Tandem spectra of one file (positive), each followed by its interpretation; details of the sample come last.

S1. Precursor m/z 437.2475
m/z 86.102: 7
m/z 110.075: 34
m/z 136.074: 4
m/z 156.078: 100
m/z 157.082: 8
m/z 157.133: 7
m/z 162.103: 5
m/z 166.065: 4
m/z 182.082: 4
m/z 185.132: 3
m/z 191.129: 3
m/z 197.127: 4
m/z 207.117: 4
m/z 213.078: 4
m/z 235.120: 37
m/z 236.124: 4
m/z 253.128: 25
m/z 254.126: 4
C20H33N6O5+; most likely C20H32N6O5 as [M+H]+. No structure assigned. Class: Polypeptides. Eluted at 2.0 min.
Ranked candidates for C20H32N6O5 [M+H]+: CCC(C)C(NC(=O)C(C)N)C(=O)N1CCCC1C(=O)NC(Cc1cnc[nH]1)C(=O)O (in silico): 0.11 | CC(C)CC(NC(=O)C(C)N)C(=O)N1CCCC1C(=O)NC(Cc1cnc[nH]1)C(=O)O (in silico): 0.07 | none of these: 0.82
Peak assignments: 156.078 C6H10N3O2+ | 162.103 C9H12N3+ | 166.065 C12H8N+ | 182.082 C9H12NO3+ | 207.117 C16H15+

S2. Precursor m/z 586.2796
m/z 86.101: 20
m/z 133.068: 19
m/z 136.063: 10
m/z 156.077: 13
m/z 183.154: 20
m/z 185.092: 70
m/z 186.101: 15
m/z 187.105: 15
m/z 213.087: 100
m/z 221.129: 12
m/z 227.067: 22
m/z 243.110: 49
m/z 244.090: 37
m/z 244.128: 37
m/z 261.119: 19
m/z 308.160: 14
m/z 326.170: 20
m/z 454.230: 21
C24H40N7O10+; most likely C24H39N7O10 as [M+H]+. No structure assigned. Class: Polypeptides. Eluted at 2.0 min.
Ranked candidates for C24H39N7O10 [M+H]+: CC(C)CC(NC(=O)C1CCCN1C(=O)C(N)CC(=O)O)C(=O)NC(CCC(N)=O)C(=O)NC(CC(N)=O)C(=O)O (in silico): 0.12 | none of these: 0.88
Peak assignments: 136.063 C5H6N5+ | 156.077 C6H10N3O2+ | 185.092 C8H13N2O3+ | 213.087 C9H13N2O4+ | 221.129 C12H17N2O2+ | 261.119 C9H17N4O5+ | 454.230 C20H32N5O7+ loss of C4H8N2O3

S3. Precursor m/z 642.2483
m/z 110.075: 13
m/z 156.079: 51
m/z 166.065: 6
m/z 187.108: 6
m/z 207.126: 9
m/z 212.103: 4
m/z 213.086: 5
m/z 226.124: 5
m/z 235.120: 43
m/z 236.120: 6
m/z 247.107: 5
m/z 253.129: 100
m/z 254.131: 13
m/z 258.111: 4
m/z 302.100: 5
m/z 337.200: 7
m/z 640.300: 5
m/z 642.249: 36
C29H36N7O10+; most likely C29H35N7O10 as [M+H]+. No structure assigned. Eluted at 2.7 min.
Ranked candidates for C29H35N7O10 [M+H]+: O=C(O)CC(NC(=O)C(Cc1ccc(O)cc1)NC(=O)C1CCC(=O)N1)C(=O)N1CCCC1C(=O)NC(Cc1cnc[nH]1)C(=O)O (in silico): 0.22 | none of these: 0.78
Peak assignments: 166.065 C12H8N+ | 187.108 C8H15N2O3+ | 212.103 C9H14N3O3+ | 226.124 C15H16NO+ | 235.120 C11H15N4O2+ | 247.107 C13H15N2O3+ | 302.100 C12H12N7O3+ | 642.249 C29H36N7O10+ (precursor)

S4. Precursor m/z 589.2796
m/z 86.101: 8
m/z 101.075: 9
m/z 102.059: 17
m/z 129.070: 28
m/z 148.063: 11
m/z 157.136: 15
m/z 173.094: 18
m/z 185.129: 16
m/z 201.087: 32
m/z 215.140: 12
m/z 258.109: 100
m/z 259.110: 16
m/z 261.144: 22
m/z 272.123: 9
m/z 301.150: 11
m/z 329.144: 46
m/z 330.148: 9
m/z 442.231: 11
C24H41N6O11+; most likely C24H40N6O11 as [M+H]+. No structure assigned. Class: Carboxylic acids and derivatives. Eluted at 2.7 min.
Peak assignments: 129.070 C10H9+ | 148.063 C6H6N5+ | 173.094 C10H11N3+• | 185.129 C9H17N2O2+ | 201.087 C8H13N2O4+ | 215.140 C10H19N2O3+ | 258.109 C10H16N3O5+ | 261.144 C11H21N2O5+

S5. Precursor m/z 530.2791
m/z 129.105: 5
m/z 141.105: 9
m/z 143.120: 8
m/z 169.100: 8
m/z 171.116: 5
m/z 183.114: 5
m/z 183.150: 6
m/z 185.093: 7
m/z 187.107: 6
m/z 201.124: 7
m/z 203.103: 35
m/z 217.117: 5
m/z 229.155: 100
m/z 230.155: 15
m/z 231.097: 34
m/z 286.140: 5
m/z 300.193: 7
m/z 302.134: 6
C23H40N5O9+; most likely C23H39N5O9 as [M+H]+. No structure assigned. Class: Polypeptides. Eluted at 3.0 min.
Peak assignments: 171.116 C13H15+ | 183.114 C9H15N2O2+ | 183.150 C10H19N2O+ | 185.093 C8H13N2O3+ | 187.107 C8H15N2O3+ | 201.124 C9H17N2O3+ | 203.103 C8H15N2O4+ | 229.155 C11H21N2O3+ | 230.155 C15H20NO+ | 231.097 C9H15N2O5+ | 286.140 C12H20N3O5+ | 300.193 C14H26N3O4+ | 302.134 C12H20N3O6+

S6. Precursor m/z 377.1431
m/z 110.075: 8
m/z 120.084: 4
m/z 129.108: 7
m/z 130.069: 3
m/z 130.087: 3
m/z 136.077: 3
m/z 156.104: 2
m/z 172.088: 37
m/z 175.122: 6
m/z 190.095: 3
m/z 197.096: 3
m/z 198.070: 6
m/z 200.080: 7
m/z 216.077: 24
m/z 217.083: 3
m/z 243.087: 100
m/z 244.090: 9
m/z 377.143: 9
[M+H]+ of C17H20N4O6: Riboflavin, Cc1cc2nc3c(=O)[nH]c(=O)nc-3n(CC(O)C(O)C(O)CO)c2cc1C. Eluted at 3.1 min.
Ranked candidates for C17H20N4O6 [M+H]+: Riboflavin, Cc1cc2nc3c(=O)[nH]c(=O)nc-3n(CC(O)C(O)C(O)CO)c2cc1C: 0.91 | none of these: 0.09
Peak assignments: 172.088 C12H12O+• | 216.077 C11H10N3O2+ loss of C6H11NO4 | 377.143 C17H21N4O6+ (precursor)

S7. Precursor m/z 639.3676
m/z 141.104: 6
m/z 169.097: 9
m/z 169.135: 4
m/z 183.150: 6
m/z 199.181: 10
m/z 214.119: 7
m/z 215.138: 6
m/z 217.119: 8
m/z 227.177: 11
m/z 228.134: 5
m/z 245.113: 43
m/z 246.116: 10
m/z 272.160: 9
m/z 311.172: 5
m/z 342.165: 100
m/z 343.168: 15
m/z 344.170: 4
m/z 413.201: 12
C30H51N6O9+; most likely C30H50N6O9 as [M+H]+. No structure assigned. Class: Polypeptides. Eluted at 3.2 min.
Peak assignments: 169.097 C8H13N2O2+ | 183.150 C10H19N2O+ | 199.181 C11H23N2O+ | 214.119 C9H16N3O3+ | 228.134 C10H18N3O3+ | 245.113 C10H17N2O5+ | 413.201 C13H29N6O9+

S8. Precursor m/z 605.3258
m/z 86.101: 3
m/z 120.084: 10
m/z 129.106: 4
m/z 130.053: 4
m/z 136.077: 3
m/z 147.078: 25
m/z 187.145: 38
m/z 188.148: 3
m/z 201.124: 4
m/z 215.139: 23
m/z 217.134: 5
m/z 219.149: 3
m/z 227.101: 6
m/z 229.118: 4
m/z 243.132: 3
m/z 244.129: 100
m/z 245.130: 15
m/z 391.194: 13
C29H45N6O8+; most likely C29H44N6O8 as [M+H]+. No structure assigned. Class: Polypeptides. Eluted at 3.6 min.
Peak assignments: 147.078 C8H9N3+• | 187.145 C9H19N2O2+ | 215.139 C10H19N2O3+ | 217.134 C13H17N2O+ | 244.129 C10H18N3O4+ | 391.194 C14H27N6O7+

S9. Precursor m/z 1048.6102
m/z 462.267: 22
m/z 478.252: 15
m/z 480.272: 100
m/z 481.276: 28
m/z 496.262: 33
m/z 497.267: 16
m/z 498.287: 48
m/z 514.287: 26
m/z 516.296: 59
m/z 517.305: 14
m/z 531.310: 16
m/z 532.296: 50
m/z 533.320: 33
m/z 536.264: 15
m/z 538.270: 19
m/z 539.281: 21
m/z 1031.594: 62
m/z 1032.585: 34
Ion formula C52H94N3O14S2+; adduct and structure open. Another ion of the same compound would help confirm this. Eluted at 4.2 min.
Peak assignments: 1031.594 C52H91N2O14S2+ loss of NH3 | 1032.585 C51H90N3O14S2+ loss of CH4

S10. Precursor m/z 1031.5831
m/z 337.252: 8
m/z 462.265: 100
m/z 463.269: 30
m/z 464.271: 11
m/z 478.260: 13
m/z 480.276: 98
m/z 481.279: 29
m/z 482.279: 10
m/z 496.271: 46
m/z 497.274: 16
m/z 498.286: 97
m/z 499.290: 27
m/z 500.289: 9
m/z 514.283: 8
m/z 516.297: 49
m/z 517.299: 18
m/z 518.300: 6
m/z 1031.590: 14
Ion formula C52H91N2O14S2+; adduct and structure open. Class: Steroids and steroid derivatives. Eluted at 4.3 min.
Peak assignments: 462.265 C29H36NO4+ | 1031.590 C52H91N2O14S2+ (precursor)

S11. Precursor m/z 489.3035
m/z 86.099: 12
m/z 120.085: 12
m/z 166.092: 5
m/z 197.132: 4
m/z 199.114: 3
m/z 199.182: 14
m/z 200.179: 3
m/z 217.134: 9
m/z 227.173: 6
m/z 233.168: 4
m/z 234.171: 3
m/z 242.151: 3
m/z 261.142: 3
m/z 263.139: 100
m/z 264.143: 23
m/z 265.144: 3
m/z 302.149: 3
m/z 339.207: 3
C26H41N4O5+; most likely C26H40N4O5 as [M+H]+. No structure assigned. Eluted at 4.5 min.
Ranked candidates for C26H40N4O5 [M+H]+: CCC(C)C(NC(=O)C(N)CC(C)C)C(=O)N1CCCC1C(=O)NC(Cc1ccccc1)C(=O)O (in silico): 0.06 | CCC(C)C(N)C(=O)NC(C(=O)N1CCCC1C(=O)NC(Cc1ccccc1)C(=O)O)C(C)CC (in silico): 0.04 | CC(C)CC(N)C(=O)NC(CC(C)C)C(=O)N1CCCC1C(=O)NC(Cc1ccccc1)C(=O)O (in silico): 0.04 | CCC(C)C(N)C(=O)NC(CC(C)C)C(=O)N1CCCC1C(=O)NC(Cc1ccccc1)C(=O)O (in silico): 0.04 | none of these: 0.82
Peak assignments: 199.182 C11H23N2O+ | 217.134 C13H17N2O+ | 263.139 C14H19N2O3+

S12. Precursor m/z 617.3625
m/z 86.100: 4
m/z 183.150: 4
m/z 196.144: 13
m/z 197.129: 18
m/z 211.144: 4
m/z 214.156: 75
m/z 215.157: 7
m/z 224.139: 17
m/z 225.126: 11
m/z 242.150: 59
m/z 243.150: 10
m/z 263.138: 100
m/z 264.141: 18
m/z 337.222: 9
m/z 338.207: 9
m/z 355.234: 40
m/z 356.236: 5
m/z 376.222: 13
C31H49N6O7+; most likely C31H48N6O7 as [M+H]+. No structure assigned. Class: Polypeptides. Eluted at 4.5 min.
Peak assignments: 196.144 C10H18N3O+ | 197.129 C10H17N2O2+ | 211.144 C11H19N2O2+ | 214.156 C10H20N3O2+ | 224.139 C11H18N3O2+ | 225.126 C14H15N3+• | 242.150 C11H20N3O3+ | 243.150 C15H19N2O+ | 337.222 C16H33O7+ | 338.207 C17H28N3O4+ | 355.234 C17H31N4O4+ | 376.222 C20H30N3O4+

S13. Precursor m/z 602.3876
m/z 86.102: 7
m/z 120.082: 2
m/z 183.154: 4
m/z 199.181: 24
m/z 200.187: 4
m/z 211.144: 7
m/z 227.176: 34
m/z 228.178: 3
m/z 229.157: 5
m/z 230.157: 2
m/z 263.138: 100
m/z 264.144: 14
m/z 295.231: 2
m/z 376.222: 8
C32H52N5O6+; most likely C32H51N5O6 as [M+H]+. No structure assigned. Class: Polypeptides. Eluted at 4.7 min.
Ranked candidates for C32H51N5O6 [M+H]+: CCC(C)C(N)C(=O)NC(C(=O)NC(C(=O)N1CCCC1C(=O)NC(Cc1ccccc1)C(=O)O)C(C)CC)C(C)CC (in silico): 0.11 | none of these: 0.89
Peak assignments: 199.181 C11H23N2O+ | 211.144 C11H19N2O2+ | 227.176 C12H23N2O2+ | 263.138 C14H19N2O3+ | 376.222 C20H30N3O4+

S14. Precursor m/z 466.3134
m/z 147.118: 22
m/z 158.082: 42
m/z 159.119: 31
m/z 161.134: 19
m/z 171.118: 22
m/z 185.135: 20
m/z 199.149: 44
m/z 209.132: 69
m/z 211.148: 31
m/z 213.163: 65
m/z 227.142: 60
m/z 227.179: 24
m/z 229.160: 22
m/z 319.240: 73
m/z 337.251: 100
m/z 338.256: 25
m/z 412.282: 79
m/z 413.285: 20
Level 2: glycocholic acid | C26H43NO6 | [M+H]+ | CC(CCC(=O)NCC(=O)O)C1CCC2C3C(O)CC4CC(O)CCC4(C)C3CC(O)C12C. Eluted at 4.9 min.
Peak assignments: 147.118 C11H15+ | 158.082 C7H12NO3+ (*C(C)CCC(=O)NCC(=O)O) | 171.118 C13H15+ | 199.149 C15H19+ | 209.132 C16H17+ | 211.148 C16H19+ | 213.163 C16H21+ | 227.179 C17H23+ | 412.282 C23H40O6+•

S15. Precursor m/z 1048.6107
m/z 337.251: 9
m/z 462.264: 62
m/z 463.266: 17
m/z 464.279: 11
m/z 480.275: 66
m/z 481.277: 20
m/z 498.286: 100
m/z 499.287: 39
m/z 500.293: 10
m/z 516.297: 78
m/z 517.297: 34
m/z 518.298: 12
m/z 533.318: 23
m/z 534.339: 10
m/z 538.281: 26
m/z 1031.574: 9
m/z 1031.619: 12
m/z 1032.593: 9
Ion formula C52H94N3O14S2+; adduct and structure open. Another ion of the same compound would help confirm this. Eluted at 5.0 min.
Peak assignments: 337.251 C16H37N2O3S+ | 1031.619 C52H93N3O13S2+•

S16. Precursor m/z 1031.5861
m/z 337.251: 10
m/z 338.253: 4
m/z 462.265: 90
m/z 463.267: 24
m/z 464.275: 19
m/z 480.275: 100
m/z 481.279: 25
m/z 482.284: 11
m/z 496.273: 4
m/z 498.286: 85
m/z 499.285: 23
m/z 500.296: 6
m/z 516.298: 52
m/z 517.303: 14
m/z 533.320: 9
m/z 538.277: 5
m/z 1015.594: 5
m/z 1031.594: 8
Ion formula C52H91N2O14S2+; adduct and structure open. Class: Steroids and steroid derivatives. Eluted at 5.0 min.
Peak assignments: 337.251 C16H37N2O3S+ | 462.265 C29H36NO4+ | 1031.594 C52H91N2O14S2+ (precursor)

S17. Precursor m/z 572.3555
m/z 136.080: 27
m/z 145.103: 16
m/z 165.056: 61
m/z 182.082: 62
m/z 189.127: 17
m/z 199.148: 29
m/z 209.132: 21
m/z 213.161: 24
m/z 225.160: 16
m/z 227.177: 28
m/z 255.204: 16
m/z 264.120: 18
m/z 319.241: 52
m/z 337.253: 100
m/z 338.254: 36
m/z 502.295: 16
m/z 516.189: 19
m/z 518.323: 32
Tyr-CA, CC(CCC(=O)NC(Cc1ccc(O)cc1)C(=O)O)C1CCC2C3C(O)CC4CC(O)CCC4(C)C3CC(O)C12C or a close isomer (C33H49NO7, [M+H]+). Eluted at 5.2 min.
Ranked candidates for C33H49NO7 [M+H]+: Tyr-CA, CC(CCC(=O)NC(Cc1ccc(O)cc1)C(=O)O)C1CCC2C3C(O)CC4CC(O)CCC4(C)C3CC(O)C12C: 0.40 | CC(CCC(=O)NC(Cc1ccc(O)cc1)C(=O)O)C1C(O)CC2C3C(O)CC4CC(O)CCC4(C)C3CCC21C (in silico): 0.03 | none of these: 0.57
Peak assignments: 182.082 C9H12NO3+ | 189.127 C13H17O+ | 199.148 C15H19+ | 209.132 C16H17+ | 319.241 C24H31+ | 337.253 C24H33O+ | 502.295 C32H40NO4+ loss of CH10O3 | 518.323 C30H46O7+•

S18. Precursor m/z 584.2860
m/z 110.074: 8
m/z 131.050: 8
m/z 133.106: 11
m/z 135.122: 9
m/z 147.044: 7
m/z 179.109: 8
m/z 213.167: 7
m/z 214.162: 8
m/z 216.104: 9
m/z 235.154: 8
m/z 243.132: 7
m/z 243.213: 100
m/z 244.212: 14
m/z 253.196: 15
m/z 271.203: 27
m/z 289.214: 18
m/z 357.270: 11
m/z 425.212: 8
Unknown. Eluted at 5.3 min.

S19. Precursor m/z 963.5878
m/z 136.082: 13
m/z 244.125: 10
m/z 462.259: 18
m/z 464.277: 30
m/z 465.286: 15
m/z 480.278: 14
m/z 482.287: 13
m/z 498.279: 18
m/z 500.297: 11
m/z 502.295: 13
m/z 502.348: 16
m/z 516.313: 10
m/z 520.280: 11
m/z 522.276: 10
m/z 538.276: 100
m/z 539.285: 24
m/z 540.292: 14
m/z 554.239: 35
No confident match or formula. Eluted at 5.5 min.

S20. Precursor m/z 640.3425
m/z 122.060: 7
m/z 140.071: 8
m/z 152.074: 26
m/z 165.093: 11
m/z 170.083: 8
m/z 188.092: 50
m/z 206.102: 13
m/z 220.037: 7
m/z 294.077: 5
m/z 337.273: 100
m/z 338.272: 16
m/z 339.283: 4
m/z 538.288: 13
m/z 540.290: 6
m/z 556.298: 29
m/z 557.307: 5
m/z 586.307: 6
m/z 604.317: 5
C29H55NO12P+; most likely C29H54NO12P as [M+H]+. No structure assigned. Class: Glycerophospholipids. Eluted at 6.2 min.
Ranked candidates for C29H54NO12P [M+H]+: CCCCCC=CCC=CCCCCCCCC(=O)OCC(O)COP(=O)(O)OCCNCC1(O)OCC(O)C(O)C1O: 0.44 | CCCCCC=CCC=CCCCCCCCC(=O)OC(CO)COP(=O)(O)OCCNCC1(O)OCC(O)C(O)C1O: 0.27 | Hexosyl LPE 18:2, CCCCCC=CCC=CCCCCCCCC(=O)OC(CO)COP(=O)(O)OCCNC1OC(CO)C(O)C(O)C1O: 0.06 | none of these: 0.23
Peak assignments: 122.060 C7H8NO+ | 140.071 C7H10NO2+ | 188.092 C8H14NO4+ | 206.102 C8H16NO5+ | 220.037 C7H11NO5P+ | 294.077 C17H12NO4+ | 337.273 C21H37O3+ | 557.307 C25H50O11P+ loss of C4H5NO

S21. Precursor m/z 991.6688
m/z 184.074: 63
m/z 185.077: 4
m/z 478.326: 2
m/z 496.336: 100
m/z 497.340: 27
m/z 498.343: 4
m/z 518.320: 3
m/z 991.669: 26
Ion formula C48H101N2O14P2+; adduct and structure open. Class: Glycerophospholipids. Eluted at 6.5 min.
Peak assignments: 184.074 C5H15NO4P+ | 991.669 C48H101N2O14P2+ (precursor)

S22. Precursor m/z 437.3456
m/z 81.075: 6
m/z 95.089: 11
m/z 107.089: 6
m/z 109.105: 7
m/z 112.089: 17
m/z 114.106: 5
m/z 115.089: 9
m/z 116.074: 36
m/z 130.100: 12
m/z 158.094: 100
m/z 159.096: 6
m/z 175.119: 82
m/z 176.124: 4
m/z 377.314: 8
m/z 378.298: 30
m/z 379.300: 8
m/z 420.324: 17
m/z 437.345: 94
[M+H]+ of FA 18:2 amide of arginine, C24H44N4O3; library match, given at the level the spectrum supports. Double-bond position and branching are not determined. (N-acyl amide). Eluted at 6.5 min.
Peak assignments: 175.119 C6H15N4O2+ | 378.298 C21H38N4O2+• | 420.324 C24H42N3O3+ loss of NH3 | 437.345 C24H45N4O3+ (precursor)

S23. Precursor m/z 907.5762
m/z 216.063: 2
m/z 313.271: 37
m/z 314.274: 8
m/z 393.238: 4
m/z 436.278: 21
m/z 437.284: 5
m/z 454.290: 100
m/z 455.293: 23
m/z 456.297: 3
Ion formula C42H89N2O14P2+; adduct and structure open. Class: Glycerophospholipids. Eluted at 6.5 min.

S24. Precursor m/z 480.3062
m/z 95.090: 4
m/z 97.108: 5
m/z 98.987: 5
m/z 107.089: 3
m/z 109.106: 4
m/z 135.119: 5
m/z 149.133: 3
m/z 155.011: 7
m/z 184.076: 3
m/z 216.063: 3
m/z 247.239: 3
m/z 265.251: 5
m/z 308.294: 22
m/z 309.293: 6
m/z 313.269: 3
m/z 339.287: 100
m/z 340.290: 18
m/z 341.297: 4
LPE 18:1, C23H46NO7P, [M+H]+; lysophosphatidylethanolamine by its class-specific fragments. Double-bond position and branching are not determined. Eluted at 6.7 min.
Peak assignments: 155.011 C3H8O5P+ | 308.294 C20H38NO+ loss of C3H9O6P

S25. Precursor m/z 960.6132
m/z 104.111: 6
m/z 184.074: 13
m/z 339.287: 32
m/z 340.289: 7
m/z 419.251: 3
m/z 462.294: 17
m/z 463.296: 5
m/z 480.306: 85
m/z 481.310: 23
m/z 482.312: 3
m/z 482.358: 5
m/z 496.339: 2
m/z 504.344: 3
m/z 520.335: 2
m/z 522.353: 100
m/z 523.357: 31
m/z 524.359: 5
Not annotated. Eluted at 6.7 min.

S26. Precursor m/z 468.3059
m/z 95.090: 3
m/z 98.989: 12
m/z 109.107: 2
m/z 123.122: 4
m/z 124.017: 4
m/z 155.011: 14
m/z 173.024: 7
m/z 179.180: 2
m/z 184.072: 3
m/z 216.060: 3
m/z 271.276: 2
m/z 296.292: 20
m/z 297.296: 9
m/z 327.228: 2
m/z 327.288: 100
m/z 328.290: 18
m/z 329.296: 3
Fragments are those of a lysophosphatidylethanolamine. Mass fits LPE 17:0, C22H46NO7P, as [M+H]+. Eluted at 6.8 min.
Peak assignments: 124.017 C2H7NO3P+ | 155.011 C3H8O5P+ | 327.288 C20H39O3+ loss of C2H8NO4P

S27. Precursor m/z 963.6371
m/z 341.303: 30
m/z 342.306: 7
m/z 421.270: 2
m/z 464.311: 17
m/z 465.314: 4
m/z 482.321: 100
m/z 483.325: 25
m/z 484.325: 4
Ion formula C46H97N2O14P2+; adduct and structure open. Class: Glycerophospholipids. Eluted at 7.1 min.

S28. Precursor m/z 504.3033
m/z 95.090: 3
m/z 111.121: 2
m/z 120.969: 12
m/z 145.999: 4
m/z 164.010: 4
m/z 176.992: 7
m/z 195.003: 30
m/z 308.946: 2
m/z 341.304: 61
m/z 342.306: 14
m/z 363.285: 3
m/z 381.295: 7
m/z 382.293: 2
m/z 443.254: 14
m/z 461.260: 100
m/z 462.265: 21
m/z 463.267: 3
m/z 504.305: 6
C23H48NO7P, seen as [M+Na]+: LPE 18:0. Class: lysophosphatidylethanolamine. Eluted at 7.2 min.
Peak assignments: 120.969 C2H2O4P+ | 145.999 C2H6NNaO3P+ | 176.992 C3H7NaO5P+ | 195.003 C3H9NaO6P+ | 341.304 C21H41O3+ loss of C2H7NNaO4P | 443.254 C21H41NaO6P+ loss of C2H7NO | 504.305 C23H48NNaO7P+ (precursor)

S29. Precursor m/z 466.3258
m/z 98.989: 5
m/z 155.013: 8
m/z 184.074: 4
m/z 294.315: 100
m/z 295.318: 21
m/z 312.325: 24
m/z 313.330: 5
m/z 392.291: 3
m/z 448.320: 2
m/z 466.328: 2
Ion formula C23H49NO6P+; adduct and structure open. Class: Glycerophospholipids. Eluted at 7.4 min.
Peak assignments: 294.315 C20H40N+ loss of C3H9O6P | 312.325 C20H42NO+ loss of C3H7O5P | 466.328 C23H49NO6P+ (precursor)

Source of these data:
Organism: Mus musculus
Mass spectrometer: maXis 4G
Preparation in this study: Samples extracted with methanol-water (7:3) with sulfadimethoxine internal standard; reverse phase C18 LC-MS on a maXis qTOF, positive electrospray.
This injection: material: jejunum; extract: methanol-water (7:3); treatment: taurocholic acid gavage
Project: Bile acids gavage experiment
